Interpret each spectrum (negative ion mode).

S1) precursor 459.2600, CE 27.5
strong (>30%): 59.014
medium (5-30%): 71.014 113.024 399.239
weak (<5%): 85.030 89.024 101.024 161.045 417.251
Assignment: C23H39O9-; most likely C23H40O9 as [M-H]-. No structure assigned. Confidence 0.74.

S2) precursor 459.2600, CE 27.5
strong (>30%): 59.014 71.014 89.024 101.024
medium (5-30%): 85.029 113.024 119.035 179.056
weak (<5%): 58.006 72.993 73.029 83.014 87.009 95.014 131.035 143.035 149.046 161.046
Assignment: C23H39O9-; most likely C23H40O9 as [M-H]-. No structure assigned. Confidence 0.70.

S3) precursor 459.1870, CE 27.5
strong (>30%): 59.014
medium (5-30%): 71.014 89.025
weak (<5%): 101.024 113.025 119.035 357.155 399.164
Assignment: The ion is C21H31O11-. Confidence 0.99.

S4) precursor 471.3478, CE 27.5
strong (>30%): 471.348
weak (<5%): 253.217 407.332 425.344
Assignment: The ion is C30H47O4-. Likely class: Prenol lipids. Confidence 1.00.

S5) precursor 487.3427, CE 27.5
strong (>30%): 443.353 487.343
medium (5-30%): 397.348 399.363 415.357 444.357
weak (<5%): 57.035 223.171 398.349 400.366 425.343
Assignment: C30H47O5-; most likely C30H48O5 as [M-H]-. No structure assigned. Confidence 0.93.

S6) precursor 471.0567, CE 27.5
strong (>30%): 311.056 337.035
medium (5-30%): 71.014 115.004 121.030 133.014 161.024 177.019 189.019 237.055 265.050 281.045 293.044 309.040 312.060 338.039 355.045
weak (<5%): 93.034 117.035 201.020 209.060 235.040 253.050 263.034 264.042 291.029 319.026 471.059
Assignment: The ion is C22H15O12-. Confidence 1.00.

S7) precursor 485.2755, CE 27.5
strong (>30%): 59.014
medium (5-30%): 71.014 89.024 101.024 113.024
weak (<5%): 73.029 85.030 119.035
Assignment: Level 4: C25H42O9 | [M-H]-.

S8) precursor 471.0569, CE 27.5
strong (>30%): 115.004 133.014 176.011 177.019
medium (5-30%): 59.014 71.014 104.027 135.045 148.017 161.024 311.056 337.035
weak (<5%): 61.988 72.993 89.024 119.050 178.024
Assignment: C22H15O12-; most likely C22H16O12 as [M-H]-. No structure assigned. Confidence 1.00.

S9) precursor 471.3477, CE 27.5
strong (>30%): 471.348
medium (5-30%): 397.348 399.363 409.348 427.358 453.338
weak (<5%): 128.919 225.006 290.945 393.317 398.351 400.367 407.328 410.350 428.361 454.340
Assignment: The ion is C30H47O4-. Confidence 0.99.

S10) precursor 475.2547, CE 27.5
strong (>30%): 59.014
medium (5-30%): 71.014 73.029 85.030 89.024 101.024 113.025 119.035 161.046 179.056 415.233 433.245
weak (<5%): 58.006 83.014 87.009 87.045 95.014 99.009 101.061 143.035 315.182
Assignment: The ion is C23H39O10-. Confidence 0.99.

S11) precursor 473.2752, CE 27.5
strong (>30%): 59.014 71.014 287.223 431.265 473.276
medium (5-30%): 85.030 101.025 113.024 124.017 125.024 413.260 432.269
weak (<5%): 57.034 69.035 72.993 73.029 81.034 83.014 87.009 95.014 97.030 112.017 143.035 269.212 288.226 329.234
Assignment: C24H41O9-; most likely C24H42O9 as [M-H]-. No structure assigned. Confidence 0.93.

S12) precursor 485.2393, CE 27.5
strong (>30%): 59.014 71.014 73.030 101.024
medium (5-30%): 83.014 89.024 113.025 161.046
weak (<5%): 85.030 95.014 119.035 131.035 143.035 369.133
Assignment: Ion formula probably C24H37O10-. Confidence 0.57.

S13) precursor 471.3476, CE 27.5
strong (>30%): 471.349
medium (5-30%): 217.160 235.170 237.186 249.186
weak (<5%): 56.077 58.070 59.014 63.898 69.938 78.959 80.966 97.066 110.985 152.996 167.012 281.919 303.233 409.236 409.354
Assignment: The ion is C30H47O4-. Confidence 0.95.

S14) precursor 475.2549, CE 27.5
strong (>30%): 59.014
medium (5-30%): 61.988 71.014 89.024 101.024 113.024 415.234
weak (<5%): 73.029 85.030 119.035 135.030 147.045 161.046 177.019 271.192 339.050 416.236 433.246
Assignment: The ion is C23H39O10-. Confidence 0.99.

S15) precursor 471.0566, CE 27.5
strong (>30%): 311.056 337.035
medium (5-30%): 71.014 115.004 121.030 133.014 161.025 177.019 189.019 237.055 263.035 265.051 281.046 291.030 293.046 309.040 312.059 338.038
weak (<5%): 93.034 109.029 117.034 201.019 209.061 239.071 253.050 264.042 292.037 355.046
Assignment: C22H15O12-; most likely C22H16O12 as [M-H]-. No structure assigned. Confidence 1.00.

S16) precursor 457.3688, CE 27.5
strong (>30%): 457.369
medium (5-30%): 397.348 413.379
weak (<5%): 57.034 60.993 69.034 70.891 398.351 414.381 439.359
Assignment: The ion is C30H49O3-. Confidence 1.00.

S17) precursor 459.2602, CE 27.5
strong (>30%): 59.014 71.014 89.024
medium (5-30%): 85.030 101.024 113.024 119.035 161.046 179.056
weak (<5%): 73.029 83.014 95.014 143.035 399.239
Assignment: C23H39O9-; most likely C23H40O9 as [M-H]-. No structure assigned. Confidence 0.72.

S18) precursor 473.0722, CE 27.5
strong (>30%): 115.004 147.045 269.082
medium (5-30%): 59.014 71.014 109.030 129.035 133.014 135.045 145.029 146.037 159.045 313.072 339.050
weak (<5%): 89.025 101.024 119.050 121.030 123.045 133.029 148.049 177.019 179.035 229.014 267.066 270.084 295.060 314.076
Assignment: C22H17O12-; most likely C22H18O12 as [M-H]-. No structure assigned. Confidence 1.00.
Structure candidates for C22H18O12 [M-H]-, most likely first: O=C(O)CC(OC(=O)C1=Cc2cc(O)c(O)cc2C(c2ccc(O)c(O)c2)C1C(=O)O)C(=O)O, p=0.09 | O=C(O)CC(OC(=O)C=Cc1ccc(O)c2c1C(C(=O)O)C(c1ccc(O)c(O)c1)O2)C(=O)O (in silico), p=0.04 | other, p=0.87

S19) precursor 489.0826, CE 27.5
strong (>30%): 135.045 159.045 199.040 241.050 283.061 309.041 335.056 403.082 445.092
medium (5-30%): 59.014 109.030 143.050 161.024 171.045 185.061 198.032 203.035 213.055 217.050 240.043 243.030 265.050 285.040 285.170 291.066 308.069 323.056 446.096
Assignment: C26H17O10-; most likely C26H18O10 as [M-H]-. No structure assigned. Confidence 1.00.
Structure candidates for C26H18O10 [M-H]-, most likely first: O=c1cc(O)cc(C=Cc2cc(O)c(O)cc2-c2c(O)cc(C=Cc3ccc(O)c(O)c3)oc2=O)o1, p=0.13 | Hypholomine B, O=c1cc(O)cc(C2c3c(cc(C=Cc4ccc(O)c(O)c4)oc3=O)OC2c2ccc(O)c(O)c2)o1, p=0.12 | other, p=0.75

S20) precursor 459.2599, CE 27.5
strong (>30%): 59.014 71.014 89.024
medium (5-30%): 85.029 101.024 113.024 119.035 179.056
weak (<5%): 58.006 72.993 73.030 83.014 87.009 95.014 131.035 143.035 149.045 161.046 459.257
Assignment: C23H39O9-; most likely C23H40O9 as [M-H]-. No structure assigned. Confidence 0.71.

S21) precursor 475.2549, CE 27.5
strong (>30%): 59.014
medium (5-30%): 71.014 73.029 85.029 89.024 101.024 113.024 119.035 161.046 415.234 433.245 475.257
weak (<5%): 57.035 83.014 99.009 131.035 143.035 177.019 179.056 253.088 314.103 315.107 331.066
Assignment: The ion is C23H39O10-. Confidence 0.99.

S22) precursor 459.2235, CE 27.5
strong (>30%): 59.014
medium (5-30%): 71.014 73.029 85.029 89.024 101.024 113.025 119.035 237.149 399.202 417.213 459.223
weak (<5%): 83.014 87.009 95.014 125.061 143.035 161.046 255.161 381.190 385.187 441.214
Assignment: The ion is C22H35O10-. Confidence 1.00.

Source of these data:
Species named by the depositors: Adiantum capillus-veneris
Acquired on: Q Exactive
Study: Reference metabolome of Adiantum capillus-veneris, several tissues, redundant spectra removed
